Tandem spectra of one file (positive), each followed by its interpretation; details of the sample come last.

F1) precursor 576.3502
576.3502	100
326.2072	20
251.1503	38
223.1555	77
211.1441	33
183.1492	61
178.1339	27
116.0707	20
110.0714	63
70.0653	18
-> Likely formula C28H45N7O6 ([M+H]+, ion C28H46N7O6+). Likely class: Polypeptides. (p = 0.99). Elutes at 4.7 min.
Possible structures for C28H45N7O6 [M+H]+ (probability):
CC(C)CC(NC(=O)C1CCCN1C(=O)C(CC(C)C)NC(=O)C(N)Cc1cnc[nH]1)C(=O)N1CCCC1C(=O)O: 30%
CC(C)CC(N)C(=O)NC(Cc1cnc[nH]1)C(=O)N1CCCC1C(=O)NC(CC(C)C)C(=O)N1CCCC1C(=O)O (in silico): 4%
something else: 66%
Peak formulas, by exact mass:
m/z 70.0653 C4H8N+
m/z 110.0714 C5H8N3+
m/z 116.0707 C5H10NO2+
m/z 178.1339 C10H16N3+
m/z 183.1492 C10H19N2O+
m/z 211.1441 C11H19N2O2+
m/z 576.3502 C28H46N7O6+ precursor

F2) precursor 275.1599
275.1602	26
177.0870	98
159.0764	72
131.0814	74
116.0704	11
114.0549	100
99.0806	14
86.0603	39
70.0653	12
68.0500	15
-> Likely formula C12H22N2O5 ([M+H]+, ion C12H23N2O5+). Likely class: Carboxylic acids and derivatives. (p = 0.97). Elutes at 4.7 min.
Peak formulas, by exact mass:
m/z 68.0500 C4H6N+
m/z 70.0653 C4H8N+
m/z 86.0603 C4H8NO+ loss of C8H15NO4
m/z 99.0806 C6H11O+ loss of C6H12N2O4
m/z 114.0549 C5H8NO2+ loss of C7H15NO3
m/z 116.0704 C5H10NO2+ loss of C7H13NO3
m/z 159.0764 C6H11N2O3+ loss of C6H12O2
m/z 177.0870 C6H13N2O4+ loss of C6H10O
m/z 275.1602 C12H23N2O5+ precursor

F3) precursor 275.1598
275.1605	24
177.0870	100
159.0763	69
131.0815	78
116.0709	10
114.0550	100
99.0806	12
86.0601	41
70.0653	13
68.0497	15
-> Ion formula C12H23N2O5+; adduct and structure open. Likely class: Carboxylic acids and derivatives. (p = 1.00). Elutes at 4.7 min.
Peak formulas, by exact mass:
m/z 68.0497 C4H6N+
m/z 70.0653 C4H8N+
m/z 86.0601 C4H8NO+ loss of C8H15NO4
m/z 99.0806 C6H11O+ loss of C6H12N2O4
m/z 114.0550 C5H8NO2+ loss of C7H15NO3
m/z 116.0709 C5H10NO2+ loss of C7H13NO3
m/z 159.0763 C6H11N2O3+ loss of C6H12O2
m/z 177.0870 C6H13N2O4+ loss of C6H10O
m/z 275.1605 C12H23N2O5+ precursor

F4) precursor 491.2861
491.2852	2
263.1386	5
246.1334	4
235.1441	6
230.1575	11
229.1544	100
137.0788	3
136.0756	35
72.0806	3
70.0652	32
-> Ion formula C25H39N4O6+; adduct and structure open. (p = 1.00). Elutes at 4.6 min.
Peak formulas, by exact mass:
m/z 70.0652 C4H8N+
m/z 136.0756 C8H10NO+
m/z 229.1544 C11H21N2O3+
m/z 235.1441 C13H19N2O2+
m/z 263.1386 C14H19N2O3+
m/z 491.2852 C25H39N4O6+ precursor

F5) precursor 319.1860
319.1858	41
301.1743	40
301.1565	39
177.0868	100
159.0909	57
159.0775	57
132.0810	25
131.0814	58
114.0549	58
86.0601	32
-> Likely formula C14H26N2O6 ([M+H]+, ion C14H27N2O6+). Likely class: Carboxylic acids and derivatives. (p = 0.98). Elutes at 4.6 min.
Peak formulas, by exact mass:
m/z 86.0601 C4H8NO+
m/z 114.0549 C5H8NO2+
m/z 132.0810 C9H10N+ loss of C5H17NO6
m/z 159.0909 C10H11N2+ loss of C4H16O6
m/z 177.0868 C6H13N2O4+ loss of C8H14O2
m/z 301.1743 C14H25N2O5+ loss of H2O
m/z 319.1858 C14H27N2O6+ precursor

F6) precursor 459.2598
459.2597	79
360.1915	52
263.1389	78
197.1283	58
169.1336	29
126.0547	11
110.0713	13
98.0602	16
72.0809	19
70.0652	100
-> Likely formula C24H34N4O5 ([M+H]+, ion C24H35N4O5+). (p = 0.99). Elutes at 4.8 min.
Possible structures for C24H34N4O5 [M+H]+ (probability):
CC(C)C(N)C(=O)N1CCCC1C(=O)N1CCCC1C(=O)NC(Cc1ccccc1)C(=O)O (in silico): 22%
something else: 78%
Peak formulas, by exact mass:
m/z 70.0652 C4H8N+
m/z 72.0809 C4H10N+
m/z 98.0602 C5H8NO+
m/z 110.0713 C5H8N3+
m/z 126.0547 C6H8NO2+
m/z 169.1336 C9H17N2O+
m/z 197.1283 C10H17N2O2+
m/z 263.1389 C14H19N2O3+ loss of C10H16N2O2
m/z 360.1915 C19H26N3O4+ loss of C5H9NO
m/z 459.2597 C24H35N4O5+ precursor

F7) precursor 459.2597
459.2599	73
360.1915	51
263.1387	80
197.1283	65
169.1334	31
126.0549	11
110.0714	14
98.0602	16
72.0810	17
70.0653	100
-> Likely formula C24H34N4O5 ([M+H]+, ion C24H35N4O5+). Likely class: Polypeptides. (p = 0.99). Elutes at 4.8 min.
Possible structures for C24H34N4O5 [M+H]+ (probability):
CC(C)C(N)C(=O)N1CCCC1C(=O)N1CCCC1C(=O)NC(Cc1ccccc1)C(=O)O (in silico): 22%
something else: 78%
Peak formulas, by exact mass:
m/z 70.0653 C4H8N+
m/z 72.0810 C4H10N+
m/z 98.0602 C5H8NO+
m/z 110.0714 C5H8N3+
m/z 126.0549 C6H8NO2+
m/z 169.1334 C9H17N2O+
m/z 197.1283 C10H17N2O2+
m/z 263.1387 C14H19N2O3+ loss of C10H16N2O2
m/z 360.1915 C19H26N3O4+ loss of C5H9NO
m/z 459.2599 C24H35N4O5+ precursor

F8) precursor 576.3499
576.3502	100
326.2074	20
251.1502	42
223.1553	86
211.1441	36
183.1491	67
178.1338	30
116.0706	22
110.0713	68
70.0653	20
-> Likely formula C28H45N7O6 ([M+H]+, ion C28H46N7O6+). Likely class: Polypeptides. (p = 0.99). Elutes at 4.7 min.
Possible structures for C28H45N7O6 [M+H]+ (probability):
CC(C)CC(NC(=O)C1CCCN1C(=O)C(CC(C)C)NC(=O)C(N)Cc1cnc[nH]1)C(=O)N1CCCC1C(=O)O: 30%
CC(C)CC(N)C(=O)NC(Cc1cnc[nH]1)C(=O)N1CCCC1C(=O)NC(CC(C)C)C(=O)N1CCCC1C(=O)O (in silico): 4%
something else: 66%
Peak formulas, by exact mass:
m/z 70.0653 C4H8N+
m/z 110.0713 C5H8N3+
m/z 116.0706 C5H10NO2+
m/z 178.1338 C10H16N3+
m/z 183.1491 C10H19N2O+
m/z 211.1441 C11H19N2O2+
m/z 576.3502 C28H46N7O6+ precursor

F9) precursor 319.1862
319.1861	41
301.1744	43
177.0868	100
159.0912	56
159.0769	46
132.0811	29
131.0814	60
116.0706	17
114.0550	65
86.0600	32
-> Likely formula C14H26N2O6 ([M+H]+, ion C14H27N2O6+). Likely class: Carboxylic acids and derivatives. (p = 0.92). Elutes at 4.6 min.
Peak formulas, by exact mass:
m/z 86.0600 C4H8NO+
m/z 114.0550 C5H8NO2+
m/z 116.0706 C5H10NO2+
m/z 132.0811 C9H10N+ loss of C5H17NO6
m/z 159.0769 C6H11N2O3+ loss of C8H16O3
m/z 159.0912 C10H11N2+ loss of C4H16O6
m/z 177.0868 C6H13N2O4+ loss of C8H14O2
m/z 301.1744 C14H25N2O5+ loss of H2O
m/z 319.1861 C14H27N2O6+ precursor

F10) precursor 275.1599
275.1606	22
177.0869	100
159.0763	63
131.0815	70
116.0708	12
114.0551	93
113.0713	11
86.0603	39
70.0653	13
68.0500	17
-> Ion formula C12H23N2O5+; adduct and structure open. Likely class: Carboxylic acids and derivatives. (p = 1.00). Elutes at 4.7 min.
Peak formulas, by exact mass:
m/z 68.0500 C4H6N+
m/z 70.0653 C4H8N+
m/z 86.0603 C4H8NO+ loss of C8H15NO4
m/z 113.0713 C5H9N2O+ loss of C7H14O4
m/z 114.0551 C5H8NO2+ loss of C7H15NO3
m/z 116.0708 C5H10NO2+ loss of C7H13NO3
m/z 159.0763 C6H11N2O3+ loss of C6H12O2
m/z 177.0869 C6H13N2O4+ loss of C6H10O
m/z 275.1606 C12H23N2O5+ precursor

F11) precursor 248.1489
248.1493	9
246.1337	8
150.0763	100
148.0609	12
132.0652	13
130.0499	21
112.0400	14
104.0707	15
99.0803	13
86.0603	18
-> Likely formula C11H21NO5 ([M+H]+, ion C11H22NO5+). (p = 0.95). Elutes at 4.8 min.
Peak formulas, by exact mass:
m/z 86.0603 C4H8NO+ loss of C7H14O4
m/z 99.0803 C6H11O+ loss of C5H11NO4
m/z 104.0707 C4H10NO2+ loss of C7H12O3
m/z 112.0400 C5H6NO2+ loss of C6H16O3
m/z 130.0499 C5H8NO3+ loss of C6H14O2
m/z 132.0652 C5H10NO3+ loss of C6H12O2
m/z 148.0609 C5H10NO4+ loss of C6H12O
m/z 150.0763 C5H12NO4+ loss of C6H10O
m/z 248.1493 C11H22NO5+ precursor

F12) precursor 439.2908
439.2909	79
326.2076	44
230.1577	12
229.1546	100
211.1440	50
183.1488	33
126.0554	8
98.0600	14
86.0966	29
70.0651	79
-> Likely formula C22H38N4O5 ([M+H]+, ion C22H39N4O5+). Likely class: Polypeptides. (p = 0.99). Elutes at 4.8 min.
Possible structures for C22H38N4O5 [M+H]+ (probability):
CC(C)CC(N)C(=O)N1CCCC1C(=O)N1CCCC1C(=O)NC(CC(C)C)C(=O)O: 4%
CCC(C)C(NC(=O)C1CCCN1C(=O)C1CCCN1C(=O)C(N)CC(C)C)C(=O)O (in silico): 4%
CCC(C)C(N)C(=O)N1CCCC1C(=O)N1CCCC1C(=O)NC(C(=O)O)C(C)CC (in silico): 3%
CCC(C)C(N)C(=O)N1CCCC1C(=O)N1CCCC1C(=O)NC(CC(C)C)C(=O)O (in silico): 3%
something else: 86%
Peak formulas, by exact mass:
m/z 70.0651 C4H8N+
m/z 86.0966 C5H12N+
m/z 98.0600 C5H8NO+
m/z 126.0554 C6H8NO2+
m/z 183.1488 C10H19N2O+
m/z 211.1440 C11H19N2O2+
m/z 229.1546 C11H21N2O3+
m/z 326.2076 C16H28N3O4+ loss of C6H11NO
m/z 439.2909 C22H39N4O5+ precursor

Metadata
Organism or sample type: Burkholderia cenocepacia
Acquired on: impact II
Extract: C18 SPE
Method: positive mode, impact II
Medium: M9 minimal medium
Strain: K56-2
Genotype: wild type
Data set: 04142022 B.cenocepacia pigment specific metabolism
